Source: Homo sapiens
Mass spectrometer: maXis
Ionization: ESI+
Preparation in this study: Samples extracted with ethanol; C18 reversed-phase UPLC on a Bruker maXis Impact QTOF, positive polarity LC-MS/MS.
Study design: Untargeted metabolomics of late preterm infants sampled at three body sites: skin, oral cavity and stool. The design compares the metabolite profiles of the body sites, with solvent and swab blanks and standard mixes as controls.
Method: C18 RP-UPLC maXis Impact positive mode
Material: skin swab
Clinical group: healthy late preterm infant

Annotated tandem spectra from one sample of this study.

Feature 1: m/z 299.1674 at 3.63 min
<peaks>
105.072 7%
107.051 100% = C7H7O+
108.053 9%
109.065 7% = C7H9O+
131.088 8% = C10H11+
133.065 17% = C9H9O+
145.066 7% = C10H9O+
149.063 12%
209.119 9% = C12H17O3+ (loss of C7H6)
211.076 14% = C14H11O2+ (loss of C5H12O)
212.078 7%
237.096 13%
245.076 9%
261.134 7%
</peaks>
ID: Ion formula C19H23O3+; adduct and structure open.

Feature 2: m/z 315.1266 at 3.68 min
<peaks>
105.035 30% = C7H5O+ benzoyl
106.039 3%
107.051 20%
133.066 8% = C9H9O+
149.062 100% = C9H9O2+
150.065 9%
</peaks>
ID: Diethylene glycol dibenzoate, O=C(OCCOCCOC(=O)c1ccccc1)c1ccccc1; C18H18O5, [M+H]+. No standard was run.
Chance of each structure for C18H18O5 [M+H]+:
  Diethylene glycol dibenzoate, O=C(OCCOCCOC(=O)c1ccccc1)c1ccccc1 0.91
  none of these 0.09

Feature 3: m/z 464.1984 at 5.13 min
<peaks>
89.061 3%
105.036 12%
129.057 4%
149.026 35%
149.061 100% = C9H9O2+
150.031 4%
150.064 7%
193.091 10%
233.079 7% = C13H13O4+
277.075 3%
381.097 3%
461.218 4%
461.253 4%
461.287 3%
</peaks>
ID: Ion formula C23H30NO9+; adduct and structure open.

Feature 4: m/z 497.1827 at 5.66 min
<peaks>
149.061 1%
157.085 1%
233.080 28%
234.084 4%
277.071 3%
305.103 1%
375.147 1%
381.098 27% = C19H18NaO7+
382.100 7%
383.104 1%
495.296 1%
497.183 100% = C25H30NaO9+ (precursor)
</peaks>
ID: C25H30NaO9+; most likely C25H30O9 as [M+Na]+. No structure assigned.

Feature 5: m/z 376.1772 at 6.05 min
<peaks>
105.035 17% = C7H5O+ benzoyl
149.061 100% = C9H9O2+
150.064 11%
</peaks>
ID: Triethylene glycol dibenzoate, O=C(OCCOCCOCCOC(=O)c1ccccc1)c1ccccc1; C20H22O6, [M+NH4]+. No standard was run.
Chance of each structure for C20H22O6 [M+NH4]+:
  Triethylene glycol dibenzoate, O=C(OCCOCCOCCOC(=O)c1ccccc1)c1ccccc1 0.97
  none of these 0.03

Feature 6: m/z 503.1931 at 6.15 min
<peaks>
105.034 12% = C7H5O+
149.060 100% = C9H9O2+
150.064 10%
193.087 5% = C11H13O3+
282.084 3%
337.131 3%
</peaks>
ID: C26H31O10+; most likely C26H30O10 as [M+H]+. No structure assigned. Class: Benzene and substituted derivatives.
Chance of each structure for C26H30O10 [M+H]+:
  O=C(CCC(=O)OCCOCCOC(=O)c1ccccc1)OCCOCCOC(=O)c1ccccc1 (in silico) 0.22
  none of these 0.78

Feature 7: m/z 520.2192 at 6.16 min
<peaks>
105.034 12% = C7H5O+
149.060 100% = C9H9O2+
150.064 9%
193.086 7% = C11H13O3+
271.075 3%
334.099 2%
337.128 5% = C17H21O7+
</peaks>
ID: C26H34NO10+; most likely C26H30O10 as [M+NH4]+. No structure assigned.
Chance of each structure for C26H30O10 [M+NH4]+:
  O=C(CCC(=O)OCCOCCOC(=O)c1ccccc1)OCCOCCOC(=O)c1ccccc1 (in silico) 0.23
  none of these 0.77

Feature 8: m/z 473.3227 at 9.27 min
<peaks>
249.070 20%
251.054 4%
305.134 51% = C17H22O3P+
306.137 9%
307.113 8%
337.104 4%
361.148 5%
361.196 100% = C21H30O3P+
362.200 21%
363.191 5%
417.260 25% = C25H38O3P+ (loss of C4H8)
418.263 7%
471.371 3%
</peaks>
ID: C29H46O3P+; most likely C29H45O3P as [M+H]+. No structure assigned.
Chance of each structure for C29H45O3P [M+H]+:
  CC(C)(C)c1ccc(OP(C)(=O)Oc2ccc(C(C)(C)C)cc2C(C)(C)C)c(C(C)(C)C)c1 0.25
  bis(2,4-ditert-butylphenyl) methyl phosphite, COP(Oc1ccc(C(C)(C)C)cc1C(C)(C)C)Oc1ccc(C(C)(C)C)cc1C(C)(C)C 0.14
  Cc1cc(C(C)(C)C)c(OP(O)Oc2ccc(C(C)(C)C)cc2C(C)(C)C)c(C(C)(C)C)c1 0.11
  none of these 0.50

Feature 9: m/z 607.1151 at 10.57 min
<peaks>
87.046 79% = C4H7O2+
99.082 37% = C6H11O+
108.086 39%
115.076 32% = C6H11O2+
117.090 100%
157.125 61%
174.072 33% = C11H9FN+
175.134 85%
176.137 27%
203.093 26%
233.175 31%
409.272 14%
447.294 16%
605.418 21%
</peaks>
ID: Ion C22H20FN8O12+; neutral C22H19FN8O12, RDBE 17; structure open.

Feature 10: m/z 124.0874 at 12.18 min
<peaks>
83.062 24% = C4H7N2+ (loss of C2H3N)
95.047 3%
105.046 3%
106.065 4%
107.063 9%
108.069 3%
122.097 11%
124.087 100% = C6H10N3+ (precursor)
</peaks>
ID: Ion formula C6H10N3+; adduct and structure open. Class: Diazines.
